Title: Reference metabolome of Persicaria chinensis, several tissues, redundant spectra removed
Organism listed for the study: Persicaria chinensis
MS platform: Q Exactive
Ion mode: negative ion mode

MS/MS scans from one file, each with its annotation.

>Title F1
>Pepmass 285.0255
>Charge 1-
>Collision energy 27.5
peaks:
71.014(160) (C3H3O2-) | 72.993(50) (C2HO3-) | 89.024(21) |
108.022(346) (C6H4O2-•) | 109.030(53) (C6H5O2-) | 114.056(20) |
115.004(430) (C4H3O4-) | 125.024(40) (C6H5O3-) | 133.014(999) (C4H5O5-) |
152.012(214) (C7H4O4-•) | 153.020(93) (C7H5O4-) | 169.014(35)
C11H9O9-; most likely C11H10O9 as [M-H]-. No structure assigned. Likely class: Benzene and substituted derivatives. Confidence 0.97.

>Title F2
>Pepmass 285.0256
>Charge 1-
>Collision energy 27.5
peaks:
71.014(143) (C3H3O2-) | 72.993(41) (C2HO3-) | 88.988(34) |
89.025(22) | 108.022(262) (C6H4O2-•) | 109.030(63) (C6H5O2-) |
115.004(455) (C4H3O4-) | 125.024(31) | 133.014(999) (C4H5O5-) |
152.012(179) (C7H4O4-•) | 153.020(117) (C7H5O4-) | 169.015(29) |
196.058(39)
C11H9O9-; most likely C11H10O9 as [M-H]-. No structure assigned. Confidence 0.97.

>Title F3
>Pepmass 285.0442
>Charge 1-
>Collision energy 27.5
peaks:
59.014(685) (C2H3O2-) | 71.014(130) (C3H3O2-) | 85.030(23) |
88.041(54) | 89.024(138) (C3H5O3-) | 101.024(36) |
109.030(26) | 113.025(46) (C5H5O3-) | 114.056(100) |
115.004(22) | 119.050(549) (C8H7O-) | 120.054(20) |
120.997(999) (C3H5O3S-) | 125.025(21) | 127.077(20) |
132.031(60) | 149.024(21) | 163.041(43) (C9H7O3-) |
169.014(26) | 170.083(59) | 175.040(35) |
179.056(23) | 199.040(40) (C12H7O3- (H6O3S lost)) | 217.051(26) |
225.161(79) | 241.051(34) | 285.040(160)
The ion is C12H13O6S-. Confidence 0.99.

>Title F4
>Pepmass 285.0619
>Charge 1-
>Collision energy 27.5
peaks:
108.022(83) | 109.030(953) (C6H5O2-) | 110.033(27) |
152.012(138) (C7H4O4-•) | 153.020(999) (C7H5O4-) | 154.023(24) |
285.062(743) (precursor)
C12H13O8-; most likely C12H14O8 as [M-H]-. No structure assigned. Confidence 0.99.
Chance of each structure for C12H14O8 [M-H]-: 14% O=C(O)c1ccc(OC2OCC(O)C(O)C2O)c(O)c1 (in silico); 10% O=C(O)c1ccc(O)c(OC2OCC(O)C(O)C2O)c1; 8% Dihydrobenzoic acid pentose, O=C(OC1OCC(O)C(O)C1O)c1ccc(O)c(O)c1; 68% other

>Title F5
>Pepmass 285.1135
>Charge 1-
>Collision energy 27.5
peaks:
59.014(22) | 137.025(34) (C7H5O3-) | 138.033(114) (C7H6O3-•) |
164.011(21) | 165.019(134) (C8H5O4-) | 166.027(755) (C8H6O4-•) |
167.029(26) | 170.022(22) | 179.035(40) (C9H7O4-) |
224.084(51) | 251.072(23) (C16H11O3- (CH6O lost)) | 252.080(87) (C16H12O3-•) |
267.103(48) (C17H15O3- (H2O lost)) | 270.090(105) | 285.114(999) (precursor)
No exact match. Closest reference: 2',6'-dihydroxy-4'-methoxydihydrochalcone, COc1cc(O)c(C(=O)CCc2ccccc2)c(O)c1 ([M-H]- 271.0976), shifted by +14.0157 (+CH2). That gives C17H18O4 ([M-H]-). The link is tentative.

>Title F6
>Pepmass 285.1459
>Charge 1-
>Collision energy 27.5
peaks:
58.030(27) | 68.051(41) (C4H6N-) | 126.092(32) |
128.035(71) (C5H6NO3-) | 130.051(999) (C5H8NO3-) | 143.119(419) (C7H15N2O-) |
154.088(206) (C8H12NO2-) | 171.114(113) (C8H15N2O2-) | 181.135(54) (C10H17N2O-) |
185.130(144) (C9H17N2O2-) | 213.124(70) (C10H17N2O3- (C3H4O2 lost)) | 223.146(51) (C12H19N2O2- (CH2O3 lost)) |
241.156(90) (C12H21N2O3- (CO2 lost)) | 285.146(203) (precursor)
The ion is C13H21N2O5-. Likely class: Carboxylic acids and derivatives. Confidence 1.00.

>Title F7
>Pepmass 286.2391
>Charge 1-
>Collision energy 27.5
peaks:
51.048(7) | 59.014(16) (C2H3O2-) | 74.061(18) (C3H8NO-) |
81.944(8) | 240.234(27) (C15H30NO- (CH2O2 lost)) | 242.213(18) (C14H28NO2- (C2H4O lost)) |
268.229(12) (C16H30NO2- (H2O lost)) | 286.239(999) (precursor)
The ion is C16H32NO3-. Confidence 1.00.

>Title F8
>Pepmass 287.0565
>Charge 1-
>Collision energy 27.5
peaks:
57.035(171) (C3H5O-) | 63.024(34) (C5H3-) | 65.003(82) (C4HO-) |
81.035(31) (C5H5O-) | 83.014(110) (C4H3O2-) | 93.035(29) (C6H5O-) |
107.014(56) | 123.045(21) (C7H7O2-) | 124.017(36) |
125.025(999) (C6H5O3-) | 126.028(24) | 131.051(24) (C9H7O-) |
133.030(35) (C8H5O2-) | 135.045(24) (C8H7O2-) | 151.004(123) |
152.012(105) (C7H4O4-•) | 153.019(26) (C7H5O4-) | 173.061(52) (C11H9O2-) |
177.056(142) | 178.999(77) | 199.076(21) (C13H11O2- (C2O4 lost)) |
201.056(109) (C12H9O3- (C3H2O3 lost)) | 215.071(67) (C13H11O3- (C2O3 lost)) | 243.066(150) (C14H11O4- (CO2 lost)) |
259.061(695) (C14H11O5- (CO lost)) | 260.064(34) | 269.046(29) (C15H9O5- (H2O lost)) |
287.056(418) (precursor)
C15H12O6, seen as [M-H]-. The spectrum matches Dihydrokaempferol, c12c(O)cc(O)cc1OC(c1ccc(O)cc1)C(O)C2=O (MSI level 2). Alternative with the same formula: Maesopsin (O=C1c2c(O)cc(O)cc2OC1(O)Cc1ccc(O)cc1).

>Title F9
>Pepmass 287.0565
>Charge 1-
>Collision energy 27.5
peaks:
83.014(236) (C4H3O2-) | 109.030(515) (C6H5O2-) | 121.030(338) (C7H5O2-) |
124.017(227) (C6H4O3-•) | 125.025(808) (C6H5O3-) | 135.045(152) (C8H7O2-) |
137.025(840) (C7H5O3-) | 147.046(140) (C9H7O2-) | 149.025(356) (C8H5O3-) |
150.032(160) (C8H6O3-•) | 151.041(187) (C8H7O3-) | 159.045(307) (C10H7O2-) |
161.024(259) (C9H5O3-) | 165.019(338) (C8H5O4-) | 173.061(285) (C11H9O2-) |
175.040(647) (C10H7O3-) | 177.056(154) | 189.056(127) (C11H9O3- (C4H2O3 lost)) |
201.056(609) (C12H9O3- (C3H2O3 lost)) | 203.035(191) (C11H7O4- (C4H4O2 lost)) | 215.071(162) (C13H11O3- (C2O3 lost)) |
217.051(177) (C12H9O4- (C3H2O2 lost)) | 219.066(240) | 225.056(166) (C14H9O3- (CH2O3 lost)) |
243.066(279) (C14H11O4- (CO2 lost)) | 259.061(701) (C14H11O5- (CO lost)) | 269.046(145) (C15H9O5- (H2O lost)) |
287.056(999) (precursor)
The ion is C15H11O6-. Confidence 1.00.

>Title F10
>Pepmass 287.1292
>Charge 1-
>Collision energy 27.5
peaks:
57.035(24) | 93.035(96) (C6H5O-) | 95.050(29) |
99.009(23) | 105.035(25) | 107.014(75) |
121.030(266) (C7H5O2-) | 121.066(131) (C8H9O-) | 123.045(149) (C7H7O2-) |
125.025(72) (C6H5O3-) | 137.097(530) (C9H13O-) | 138.101(22) |
149.025(999) (C8H5O3-) | 150.027(33) | 161.024(24) |
161.097(32) | 185.098(23) | 201.128(27) |
205.087(30) | 227.108(49) (C15H15O2- (C2H4O2 lost)) | 228.115(20) |
243.139(91) (C16H19O2- (CO2 lost)) | 259.134(20) | 287.129(318) (precursor)
The ion is C17H19O4-. Confidence 1.00.

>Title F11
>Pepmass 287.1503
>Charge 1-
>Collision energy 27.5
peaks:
59.014(999) (C2H3O2-) | 69.061(28) | 125.024(27) |
165.129(20) | 207.139(31) | 209.118(75) (C12H17O3- (C2H6O3 lost)) |
225.150(74) (C13H21O3- (CH2O3 lost)) | 227.129(519) (C12H19O4- (C2H4O2 lost)) | 228.132(31) |
251.129(20) | 259.025(27) | 269.140(155) (C14H21O5- (H2O lost)) |
287.150(828) (precursor)
The ion is C14H23O6-. Confidence 1.00.

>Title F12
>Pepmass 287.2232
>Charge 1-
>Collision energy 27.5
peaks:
59.014(8) (C2H3O2-) | 97.066(7) (C6H9O-) | 99.082(17) (C6H11O-) |
113.097(6) (C7H13O-) | 127.113(6) (C8H15O-) | 141.129(15) (C9H17O-) |
155.144(6) (C10H19O-) | 241.217(13) (C15H29O2- (CH2O2 lost)) | 269.213(32) (C16H29O3- (H2O lost)) |
285.207(19) | 287.223(999) (precursor)
The ion is C16H31O4-. Confidence 1.00.
